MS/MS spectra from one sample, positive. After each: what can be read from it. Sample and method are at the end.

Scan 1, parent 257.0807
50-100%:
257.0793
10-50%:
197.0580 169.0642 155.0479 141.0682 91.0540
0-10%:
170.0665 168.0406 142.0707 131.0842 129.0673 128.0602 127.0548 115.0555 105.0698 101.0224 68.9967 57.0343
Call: The ion is C15H13O4+. Estimated probability 0.91. RT 18.1 min.

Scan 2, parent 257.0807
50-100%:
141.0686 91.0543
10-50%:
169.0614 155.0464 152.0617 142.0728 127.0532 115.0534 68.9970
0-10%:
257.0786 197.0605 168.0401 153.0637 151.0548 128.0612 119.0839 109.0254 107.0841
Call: Fragments: 141.0686 C11H9+, 91.0543 C7H7+. The ion is C15H13O4+. Estimated probability 0.91. RT 18.1 min.

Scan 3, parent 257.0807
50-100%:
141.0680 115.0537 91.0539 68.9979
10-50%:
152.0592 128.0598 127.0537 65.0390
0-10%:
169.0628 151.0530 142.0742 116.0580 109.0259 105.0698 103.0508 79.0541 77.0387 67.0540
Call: The ion is C15H13O4+. Estimated probability 0.91. RT 18.1 min.

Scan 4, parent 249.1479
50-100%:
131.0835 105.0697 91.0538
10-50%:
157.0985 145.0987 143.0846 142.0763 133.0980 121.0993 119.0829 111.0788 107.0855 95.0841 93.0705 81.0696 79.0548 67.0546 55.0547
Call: Likely formula C15H20O3 ([M+H]+, ion C15H21O3+). Class: Prenol lipids. Estimated probability 0.91. RT 18.1 min.

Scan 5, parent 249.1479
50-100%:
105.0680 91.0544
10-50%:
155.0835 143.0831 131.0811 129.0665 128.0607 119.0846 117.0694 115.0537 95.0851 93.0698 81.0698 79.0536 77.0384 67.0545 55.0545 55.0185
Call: Likely formula C15H20O3 ([M+H]+, ion C15H21O3+). Class: Prenol lipids. Estimated probability 0.95. RT 18.1 min.

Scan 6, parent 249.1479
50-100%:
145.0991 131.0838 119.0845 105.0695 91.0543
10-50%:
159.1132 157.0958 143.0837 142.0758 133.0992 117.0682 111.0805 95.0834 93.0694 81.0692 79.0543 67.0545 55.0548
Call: Likely formula C15H20O3 ([M+H]+, ion C15H21O3+). Class: Prenol lipids. Estimated probability 0.91. RT 18.2 min.

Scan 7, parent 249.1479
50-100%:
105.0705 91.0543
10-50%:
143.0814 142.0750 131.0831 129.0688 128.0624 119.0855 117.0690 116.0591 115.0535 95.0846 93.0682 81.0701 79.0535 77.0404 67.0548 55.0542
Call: Likely formula C15H20O3 ([M+H]+, ion C15H21O3+). Estimated probability 0.95. RT 18.2 min.

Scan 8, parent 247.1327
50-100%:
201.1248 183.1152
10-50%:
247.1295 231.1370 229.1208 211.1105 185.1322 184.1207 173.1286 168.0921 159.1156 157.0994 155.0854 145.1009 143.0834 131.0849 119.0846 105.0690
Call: The ion is C15H19O3+. Estimated probability 1.00. RT 18.2 min.

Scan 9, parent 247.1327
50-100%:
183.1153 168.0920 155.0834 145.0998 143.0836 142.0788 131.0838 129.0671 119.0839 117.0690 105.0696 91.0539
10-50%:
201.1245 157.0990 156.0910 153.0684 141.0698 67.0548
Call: Main product ions: 183.1153 C14H15+, 155.0834 C12H11+, 143.0836 C11H11+, 117.0690 C9H9+, 105.0696 C8H9+, 91.0539 C7H7+. The ion is C15H19O3+. Estimated probability 1.00. RT 18.2 min.

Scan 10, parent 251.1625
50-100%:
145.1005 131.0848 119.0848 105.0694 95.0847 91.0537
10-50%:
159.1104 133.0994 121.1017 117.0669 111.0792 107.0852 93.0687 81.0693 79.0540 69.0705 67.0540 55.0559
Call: Likely formula C15H22O3 ([M+H]+, ion C15H23O3+). Class: Prenol lipids. Estimated probability 0.88. RT 18.2 min.

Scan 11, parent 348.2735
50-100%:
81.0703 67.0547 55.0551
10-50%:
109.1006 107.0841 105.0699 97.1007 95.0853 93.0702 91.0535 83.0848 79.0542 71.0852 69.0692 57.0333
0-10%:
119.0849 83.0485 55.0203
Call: Fragments: 67.0547 C5H7+, 55.0551 C4H7+. Likely formula C18H34O5 ([M+NH4]+, ion C18H38NO5+). Estimated probability 0.94. RT 18.3 min.

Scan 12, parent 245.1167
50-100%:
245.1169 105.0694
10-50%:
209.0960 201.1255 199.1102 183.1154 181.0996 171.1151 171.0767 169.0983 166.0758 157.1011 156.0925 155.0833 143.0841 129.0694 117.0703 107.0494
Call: Fragment formulas: 181.0996 C14H13+, 105.0694 C8H9+. The ion is C15H17O3+. Estimated probability 1.00. RT 18.3 min.

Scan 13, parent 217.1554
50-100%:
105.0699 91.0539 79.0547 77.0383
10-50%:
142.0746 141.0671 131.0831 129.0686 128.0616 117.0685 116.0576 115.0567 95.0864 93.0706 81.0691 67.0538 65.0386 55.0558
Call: The ion is C15H21O+. Estimated probability 1.00. RT 18.3 min.

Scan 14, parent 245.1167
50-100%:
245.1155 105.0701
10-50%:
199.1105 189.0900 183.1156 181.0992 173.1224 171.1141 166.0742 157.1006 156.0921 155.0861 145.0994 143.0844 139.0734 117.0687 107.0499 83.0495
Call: The ion is C15H17O3+. Estimated probability 1.00. RT 18.4 min.

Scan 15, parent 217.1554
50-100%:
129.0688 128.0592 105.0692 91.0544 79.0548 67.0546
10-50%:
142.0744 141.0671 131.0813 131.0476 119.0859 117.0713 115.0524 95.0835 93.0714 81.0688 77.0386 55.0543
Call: Assigned ions: 91.0544 C7H7+, 79.0548 C6H7+. The ion is C15H21O+. Estimated probability 1.00. RT 18.4 min.

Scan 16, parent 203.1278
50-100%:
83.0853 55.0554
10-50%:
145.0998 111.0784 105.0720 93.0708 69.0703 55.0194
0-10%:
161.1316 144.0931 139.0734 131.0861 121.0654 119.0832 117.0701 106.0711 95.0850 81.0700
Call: Fragment formulas: 83.0853 C6H11+, 69.0703 C5H9+, 55.0554 C4H7+. The ion is C10H19O4+. Estimated probability 1.00. RT 18.4 min.
Ranked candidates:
11% O=C(CCCCCCO)OCC(O)CO as [M+H-H2O]+ (in silico)
4% 2,3-dihydroxypropyl hept-4-enoate, CCC=CCCC(=O)OCC(O)CO as [M+H]+
85% not listed

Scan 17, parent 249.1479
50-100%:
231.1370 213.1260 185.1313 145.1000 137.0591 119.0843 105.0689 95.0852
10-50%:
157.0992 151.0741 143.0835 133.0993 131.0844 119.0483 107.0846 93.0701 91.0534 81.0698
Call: The ion is C15H21O3+. Estimated probability 1.00. RT 18.5 min.

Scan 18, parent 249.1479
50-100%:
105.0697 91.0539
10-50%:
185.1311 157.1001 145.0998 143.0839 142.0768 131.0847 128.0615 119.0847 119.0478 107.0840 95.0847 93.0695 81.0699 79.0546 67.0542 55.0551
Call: Fragments: 105.0697 C8H9+, 91.0539 C7H7+. Likely formula C15H20O3 ([M+H]+, ion C15H21O3+). Class: Prenol lipids. Estimated probability 0.93. RT 18.5 min.

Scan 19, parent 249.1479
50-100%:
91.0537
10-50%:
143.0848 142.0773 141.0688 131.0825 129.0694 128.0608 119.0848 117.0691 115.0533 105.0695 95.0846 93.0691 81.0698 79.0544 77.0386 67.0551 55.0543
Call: Likely formula C15H20O3 ([M+H]+, ion C15H21O3+). Class: Prenol lipids. Estimated probability 0.96. RT 18.5 min.

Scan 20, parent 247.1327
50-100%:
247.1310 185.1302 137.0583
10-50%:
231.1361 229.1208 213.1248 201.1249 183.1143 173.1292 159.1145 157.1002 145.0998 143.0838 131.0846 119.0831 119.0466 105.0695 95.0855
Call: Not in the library, but it fragments like parthenolide (C=C1C(=O)OC2C1CCC(C)=CCCC1(C)OC21) offset by -2.0157 = -H2. So [M+H]+ of C15H18O3. The formula is firmer than the structure. RT 18.5 min.

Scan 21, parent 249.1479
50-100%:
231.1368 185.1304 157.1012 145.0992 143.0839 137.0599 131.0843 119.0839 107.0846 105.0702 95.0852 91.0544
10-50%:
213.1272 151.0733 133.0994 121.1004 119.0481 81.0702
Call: The ion is C15H21O3+. Estimated probability 1.00. RT 18.5 min.

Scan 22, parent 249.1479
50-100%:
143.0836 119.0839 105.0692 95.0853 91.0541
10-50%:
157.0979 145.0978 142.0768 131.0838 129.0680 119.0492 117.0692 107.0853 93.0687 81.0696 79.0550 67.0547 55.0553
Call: Likely formula C15H20O3 ([M+H]+, ion C15H21O3+). Class: Prenol lipids. Estimated probability 0.93. RT 18.6 min.

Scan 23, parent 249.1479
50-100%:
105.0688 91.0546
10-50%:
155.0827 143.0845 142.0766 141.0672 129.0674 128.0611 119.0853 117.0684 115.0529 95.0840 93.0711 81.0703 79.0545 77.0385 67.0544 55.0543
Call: Fragment formulas: 105.0688 C8H9+, 91.0546 C7H7+, 79.0545 C6H7+, 77.0385 C6H5+, 67.0544 C5H7+, 55.0543 C4H7+. Likely formula C15H20O3 ([M+H]+, ion C15H21O3+). Class: Prenol lipids. Estimated probability 0.96. RT 18.6 min.

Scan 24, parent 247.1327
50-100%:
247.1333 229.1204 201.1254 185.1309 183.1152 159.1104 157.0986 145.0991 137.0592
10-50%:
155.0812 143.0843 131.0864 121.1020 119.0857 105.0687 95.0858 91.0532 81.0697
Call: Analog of parthenolide (C=C1C(=O)OC2C1CCC(C)=CCCC1(C)OC21); mass difference -2.0157, -H2. Likely C15H18O3, observed as [M+H]+. Treat the relationship as a lead only. RT 18.6 min.

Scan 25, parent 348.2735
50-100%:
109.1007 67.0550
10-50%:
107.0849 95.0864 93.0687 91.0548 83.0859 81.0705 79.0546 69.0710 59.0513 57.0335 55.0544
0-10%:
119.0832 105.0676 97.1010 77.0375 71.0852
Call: Assigned ions: 109.1007 C8H13+, 81.0705 C6H9+, 67.0550 C5H7+, 55.0544 C4H7+. Likely formula C18H34O5 ([M+NH4]+, ion C18H38NO5+). Estimated probability 0.93. RT 18.6 min.

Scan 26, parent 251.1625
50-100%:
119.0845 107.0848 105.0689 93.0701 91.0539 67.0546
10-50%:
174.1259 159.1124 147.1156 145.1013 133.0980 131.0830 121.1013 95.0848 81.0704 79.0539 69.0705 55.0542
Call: Fragments: 107.0848 C8H11+, 105.0689 C8H9+. Likely formula C15H22O3 ([M+H]+, ion C15H23O3+). Estimated probability 0.86. RT 18.7 min.

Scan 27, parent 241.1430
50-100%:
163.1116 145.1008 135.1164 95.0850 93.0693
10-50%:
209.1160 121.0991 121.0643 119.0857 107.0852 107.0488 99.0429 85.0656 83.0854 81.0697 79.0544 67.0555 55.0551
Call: Likely formula C13H20O4 ([M+H]+, ion C13H21O4+). Estimated probability 0.92. RT 18.7 min.

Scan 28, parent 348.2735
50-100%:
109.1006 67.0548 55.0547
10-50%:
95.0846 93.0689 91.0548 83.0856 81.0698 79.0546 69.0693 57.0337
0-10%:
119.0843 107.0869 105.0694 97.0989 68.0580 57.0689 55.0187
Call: Likely formula C18H34O5 ([M+NH4]+, ion C18H38NO5+). Estimated probability 0.94. RT 18.8 min.

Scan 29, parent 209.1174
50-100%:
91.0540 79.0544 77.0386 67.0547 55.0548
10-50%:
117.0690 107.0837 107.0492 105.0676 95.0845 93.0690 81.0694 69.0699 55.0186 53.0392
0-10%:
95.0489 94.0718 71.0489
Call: Peaks explained: 91.0540 C7H7+, 79.0544 C6H7+, 77.0386 C6H5+, 55.0548 C4H7+. The ion is C12H17O3+. Estimated probability 0.98. RT 18.8 min.

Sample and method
Sample origin: Sarcandra hainanensis
Mass spectrometer: 6520B Q-TOF LC/MS
Material: plant extract
Dataset: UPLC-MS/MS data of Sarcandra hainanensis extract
